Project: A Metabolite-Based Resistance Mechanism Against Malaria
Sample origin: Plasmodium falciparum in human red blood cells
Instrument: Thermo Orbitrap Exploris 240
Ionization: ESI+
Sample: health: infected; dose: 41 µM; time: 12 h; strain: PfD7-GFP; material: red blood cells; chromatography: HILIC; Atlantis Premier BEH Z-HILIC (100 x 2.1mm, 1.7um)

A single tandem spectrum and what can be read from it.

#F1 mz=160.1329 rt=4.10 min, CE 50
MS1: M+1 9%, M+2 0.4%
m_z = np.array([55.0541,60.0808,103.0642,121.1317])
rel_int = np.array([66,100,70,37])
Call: Composition C8H18NO2+; not identified further. (p = 1.00).
Peak formulas, by exact mass: m/z 60.0808 C3H10N+; m/z 55.0541 C4H7+
